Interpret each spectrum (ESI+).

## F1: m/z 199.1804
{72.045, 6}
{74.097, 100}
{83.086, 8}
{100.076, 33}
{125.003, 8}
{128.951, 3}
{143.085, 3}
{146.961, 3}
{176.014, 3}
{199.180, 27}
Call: Likely formula C11H22N2O ([M+H]+, ion C11H23N2O+). Likely class: Organic carbonic acids and derivatives. Retention 3.6 min.
Annotated peaks: 199.180 C11H23N2O+ (precursor) | 100.076 C5H10NO+ (loss of C6H13N) | 83.086 C6H11+ | 74.097 C4H12N+ | 72.045 C3H6NO+
Ranked candidates for C11H22N2O [M+H]+: 0.36 3-cyclohexyl-1,1-diethylurea, CCN(CC)C(=O)NC1CCCCC1 | 0.64 none of these

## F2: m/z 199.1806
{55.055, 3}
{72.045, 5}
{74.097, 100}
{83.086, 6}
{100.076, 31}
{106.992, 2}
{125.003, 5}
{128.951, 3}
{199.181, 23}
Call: Likely formula C11H22N2O ([M+H]+, ion C11H23N2O+). Likely class: Organic carbonic acids and derivatives. Retention 2.8 min.
Annotated peaks: 199.181 C11H23N2O+ (precursor) | 100.076 C5H10NO+ (loss of C6H13N) | 83.086 C6H11+ | 74.097 C4H12N+ | 72.045 C3H6NO+
Ranked candidates for C11H22N2O [M+H]+: 0.20 3-cyclohexyl-1,1-diethylurea, CCN(CC)C(=O)NC1CCCCC1 | 0.80 none of these

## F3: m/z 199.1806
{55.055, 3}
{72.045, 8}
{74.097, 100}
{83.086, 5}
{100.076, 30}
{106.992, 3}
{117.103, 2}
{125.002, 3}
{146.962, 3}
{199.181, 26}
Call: Likely formula C11H22N2O ([M+H]+, ion C11H23N2O+). Likely class: Organic carbonic acids and derivatives. Retention 2.9 min.
Annotated peaks: 199.181 C11H23N2O+ (precursor) | 100.076 C5H10NO+ (loss of C6H13N) | 83.086 C6H11+ | 74.097 C4H12N+ | 72.045 C3H6NO+
Ranked candidates for C11H22N2O [M+H]+: 0.20 3-cyclohexyl-1,1-diethylurea, CCN(CC)C(=O)NC1CCCCC1 | 0.80 none of these

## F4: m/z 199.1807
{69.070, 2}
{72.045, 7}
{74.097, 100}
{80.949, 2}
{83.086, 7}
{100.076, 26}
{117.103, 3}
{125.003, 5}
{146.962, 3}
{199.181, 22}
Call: Likely formula C11H22N2O ([M+H]+, ion C11H23N2O+). Likely class: Organic carbonic acids and derivatives. Retention 3.2 min.
Annotated peaks: 199.181 C11H23N2O+ (precursor) | 100.076 C5H10NO+ (loss of C6H13N) | 83.086 C6H11+ | 74.097 C4H12N+ | 72.045 C3H6NO+
Ranked candidates for C11H22N2O [M+H]+: 0.20 3-cyclohexyl-1,1-diethylurea, CCN(CC)C(=O)NC1CCCCC1 | 0.80 none of these

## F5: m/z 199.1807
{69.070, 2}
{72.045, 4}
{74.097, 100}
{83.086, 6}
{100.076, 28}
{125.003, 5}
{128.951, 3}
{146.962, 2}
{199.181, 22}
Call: Likely formula C11H22N2O ([M+H]+, ion C11H23N2O+). Likely class: Organic carbonic acids and derivatives. Retention 3.0 min.
Annotated peaks: 199.181 C11H23N2O+ (precursor) | 100.076 C5H10NO+ (loss of C6H13N) | 83.086 C6H11+ | 74.097 C4H12N+ | 72.045 C3H6NO+
Ranked candidates for C11H22N2O [M+H]+: 0.27 3-cyclohexyl-1,1-diethylurea, CCN(CC)C(=O)NC1CCCCC1 | 0.73 none of these

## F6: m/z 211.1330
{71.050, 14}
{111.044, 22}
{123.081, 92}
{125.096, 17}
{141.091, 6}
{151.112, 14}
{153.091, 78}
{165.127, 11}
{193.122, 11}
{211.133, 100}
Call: Composition C12H19O3+; not identified further. Retention 2.9 min.
Annotated peaks: 211.133 C12H19O3+ (precursor) | 193.122 C12H17O2+ (loss of H2O) | 165.127 C11H17O+ (loss of CH2O2) | 153.091 C9H13O2+ (loss of C3H6O) | 151.112 C10H15O+ (loss of C2H4O2) | 141.091 C8H13O2+ (loss of C4H6O) | 125.096 C8H13O+ (loss of C4H6O2) | 123.081 C8H11O+ (loss of C4H8O2) | 111.044 C6H7O2+ | 71.050 C4H7O+

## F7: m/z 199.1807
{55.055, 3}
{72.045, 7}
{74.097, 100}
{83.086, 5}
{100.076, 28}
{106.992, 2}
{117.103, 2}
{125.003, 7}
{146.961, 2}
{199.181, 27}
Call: Likely formula C11H22N2O ([M+H]+, ion C11H23N2O+). Retention 3.4 min.
Annotated peaks: 199.181 C11H23N2O+ (precursor) | 100.076 C5H10NO+ (loss of C6H13N) | 83.086 C6H11+ | 74.097 C4H12N+ | 72.045 C3H6NO+
Ranked candidates for C11H22N2O [M+H]+: 0.20 3-cyclohexyl-1,1-diethylurea, CCN(CC)C(=O)NC1CCCCC1 | 0.80 none of these

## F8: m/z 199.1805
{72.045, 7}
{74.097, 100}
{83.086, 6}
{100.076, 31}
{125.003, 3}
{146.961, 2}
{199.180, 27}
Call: Likely formula C11H22N2O ([M+H]+, ion C11H23N2O+). Likely class: Organic carbonic acids and derivatives. Retention 2.7 min.
Annotated peaks: 199.180 C11H23N2O+ (precursor) | 100.076 C5H10NO+ (loss of C6H13N) | 83.086 C6H11+ | 74.097 C4H12N+ | 72.045 C3H6NO+
Ranked candidates for C11H22N2O [M+H]+: 0.20 3-cyclohexyl-1,1-diethylurea, CCN(CC)C(=O)NC1CCCCC1 | 0.80 none of these

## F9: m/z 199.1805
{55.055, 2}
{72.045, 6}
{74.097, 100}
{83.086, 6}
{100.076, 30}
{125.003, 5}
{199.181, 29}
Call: Likely formula C11H22N2O ([M+H]+, ion C11H23N2O+). Likely class: Organic carbonic acids and derivatives. Retention 2.6 min.
Annotated peaks: 199.181 C11H23N2O+ (precursor) | 100.076 C5H10NO+ (loss of C6H13N) | 83.086 C6H11+ | 74.097 C4H12N+ | 72.045 C3H6NO+
Ranked candidates for C11H22N2O [M+H]+: 0.20 3-cyclohexyl-1,1-diethylurea, CCN(CC)C(=O)NC1CCCCC1 | 0.80 none of these

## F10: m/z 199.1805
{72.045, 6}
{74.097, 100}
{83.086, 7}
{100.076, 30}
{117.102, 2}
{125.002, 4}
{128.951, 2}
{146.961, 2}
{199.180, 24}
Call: Likely formula C11H22N2O ([M+H]+, ion C11H23N2O+). Likely class: Organic carbonic acids and derivatives. Retention 2.5 min.
Annotated peaks: 199.180 C11H23N2O+ (precursor) | 100.076 C5H10NO+ (loss of C6H13N) | 83.086 C6H11+ | 74.097 C4H12N+ | 72.045 C3H6NO+
Ranked candidates for C11H22N2O [M+H]+: 0.20 3-cyclohexyl-1,1-diethylurea, CCN(CC)C(=O)NC1CCCCC1 | 0.80 none of these

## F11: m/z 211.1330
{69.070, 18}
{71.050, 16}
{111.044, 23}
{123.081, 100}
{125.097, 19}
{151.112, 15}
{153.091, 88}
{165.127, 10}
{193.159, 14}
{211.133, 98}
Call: Composition C12H19O3+; not identified further. Retention 3.0 min.
Annotated peaks: 211.133 C12H19O3+ (precursor) | 165.127 C11H17O+ (loss of CH2O2) | 153.091 C9H13O2+ (loss of C3H6O) | 151.112 C10H15O+ (loss of C2H4O2) | 125.097 C8H13O+ (loss of C4H6O2) | 123.081 C8H11O+ (loss of C4H8O2) | 111.044 C6H7O2+ | 71.050 C4H7O+ | 69.070 C5H9+

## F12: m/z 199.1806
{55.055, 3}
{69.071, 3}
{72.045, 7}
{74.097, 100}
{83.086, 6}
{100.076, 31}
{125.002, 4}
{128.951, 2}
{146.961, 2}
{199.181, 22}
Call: Likely formula C11H22N2O ([M+H]+, ion C11H23N2O+). Retention 2.4 min.
Annotated peaks: 199.181 C11H23N2O+ (precursor) | 100.076 C5H10NO+ (loss of C6H13N) | 83.086 C6H11+ | 74.097 C4H12N+ | 72.045 C3H6NO+
Ranked candidates for C11H22N2O [M+H]+: 0.20 3-cyclohexyl-1,1-diethylurea, CCN(CC)C(=O)NC1CCCCC1 | 0.80 none of these

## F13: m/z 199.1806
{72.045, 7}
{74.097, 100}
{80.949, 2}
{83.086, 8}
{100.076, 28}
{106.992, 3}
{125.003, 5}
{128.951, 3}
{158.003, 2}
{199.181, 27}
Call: Likely formula C11H22N2O ([M+H]+, ion C11H23N2O+). Likely class: Organic carbonic acids and derivatives. Retention 3.5 min.
Annotated peaks: 199.181 C11H23N2O+ (precursor) | 100.076 C5H10NO+ (loss of C6H13N) | 83.086 C6H11+ | 74.097 C4H12N+ | 72.045 C3H6NO+
Ranked candidates for C11H22N2O [M+H]+: 0.20 3-cyclohexyl-1,1-diethylurea, CCN(CC)C(=O)NC1CCCCC1 | 0.80 none of these

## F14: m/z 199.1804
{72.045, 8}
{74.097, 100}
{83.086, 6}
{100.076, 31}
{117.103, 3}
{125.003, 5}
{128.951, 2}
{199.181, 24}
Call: Likely formula C11H22N2O ([M+H]+, ion C11H23N2O+). Likely class: Organic carbonic acids and derivatives. Retention 2.6 min.
Annotated peaks: 199.181 C11H23N2O+ (precursor) | 100.076 C5H10NO+ (loss of C6H13N) | 83.086 C6H11+ | 74.097 C4H12N+ | 72.045 C3H6NO+
Ranked candidates for C11H22N2O [M+H]+: 0.20 3-cyclohexyl-1,1-diethylurea, CCN(CC)C(=O)NC1CCCCC1 | 0.80 none of these

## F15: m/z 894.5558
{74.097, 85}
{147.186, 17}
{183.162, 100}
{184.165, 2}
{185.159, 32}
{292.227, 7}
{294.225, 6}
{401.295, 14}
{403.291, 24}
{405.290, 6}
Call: No annotation. Retention 2.2 min.

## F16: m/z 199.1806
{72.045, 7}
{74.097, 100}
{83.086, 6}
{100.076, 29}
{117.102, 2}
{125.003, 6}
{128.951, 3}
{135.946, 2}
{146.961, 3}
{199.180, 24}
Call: Likely formula C11H22N2O ([M+H]+, ion C11H23N2O+). Likely class: Organic carbonic acids and derivatives. Retention 3.1 min.
Annotated peaks: 199.180 C11H23N2O+ (precursor) | 100.076 C5H10NO+ (loss of C6H13N) | 83.086 C6H11+ | 74.097 C4H12N+ | 72.045 C3H6NO+
Ranked candidates for C11H22N2O [M+H]+: 0.20 3-cyclohexyl-1,1-diethylurea, CCN(CC)C(=O)NC1CCCCC1 | 0.80 none of these

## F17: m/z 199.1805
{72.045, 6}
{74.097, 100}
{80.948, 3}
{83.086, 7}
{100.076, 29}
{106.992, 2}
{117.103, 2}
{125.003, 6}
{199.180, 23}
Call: Likely formula C11H22N2O ([M+H]+, ion C11H23N2O+). Likely class: Organic carbonic acids and derivatives. Retention 3.3 min.
Annotated peaks: 199.180 C11H23N2O+ (precursor) | 100.076 C5H10NO+ (loss of C6H13N) | 83.086 C6H11+ | 74.097 C4H12N+ | 72.045 C3H6NO+
Ranked candidates for C11H22N2O [M+H]+: 0.20 3-cyclohexyl-1,1-diethylurea, CCN(CC)C(=O)NC1CCCCC1 | 0.80 none of these

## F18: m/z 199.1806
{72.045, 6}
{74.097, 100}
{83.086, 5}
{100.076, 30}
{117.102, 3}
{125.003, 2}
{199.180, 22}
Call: Likely formula C11H22N2O ([M+H]+, ion C11H23N2O+). Likely class: Organic carbonic acids and derivatives. Retention 2.3 min.
Annotated peaks: 199.180 C11H23N2O+ (precursor) | 100.076 C5H10NO+ (loss of C6H13N) | 83.086 C6H11+ | 74.097 C4H12N+ | 72.045 C3H6NO+
Ranked candidates for C11H22N2O [M+H]+: 0.20 3-cyclohexyl-1,1-diethylurea, CCN(CC)C(=O)NC1CCCCC1 | 0.80 none of these

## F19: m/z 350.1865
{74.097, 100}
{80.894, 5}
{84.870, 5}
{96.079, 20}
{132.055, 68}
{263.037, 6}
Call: Composition C21H24N3O2+; not identified further. This ion alone may not settle the call. Retention 3.5 min.
Annotated peaks: 132.055 C7H6N3+ | 74.097 C4H12N+

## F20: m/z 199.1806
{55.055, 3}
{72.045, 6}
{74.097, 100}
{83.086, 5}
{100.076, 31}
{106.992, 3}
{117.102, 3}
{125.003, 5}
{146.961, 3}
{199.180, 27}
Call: Likely formula C11H22N2O ([M+H]+, ion C11H23N2O+). Retention 3.3 min.
Annotated peaks: 199.180 C11H23N2O+ (precursor) | 100.076 C5H10NO+ (loss of C6H13N) | 83.086 C6H11+ | 74.097 C4H12N+ | 72.045 C3H6NO+
Ranked candidates for C11H22N2O [M+H]+: 0.20 3-cyclohexyl-1,1-diethylurea, CCN(CC)C(=O)NC1CCCCC1 | 0.80 none of these

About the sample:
Run type: blank
Title: ChemProp2-Xenobiotic Metabolism
Keywords: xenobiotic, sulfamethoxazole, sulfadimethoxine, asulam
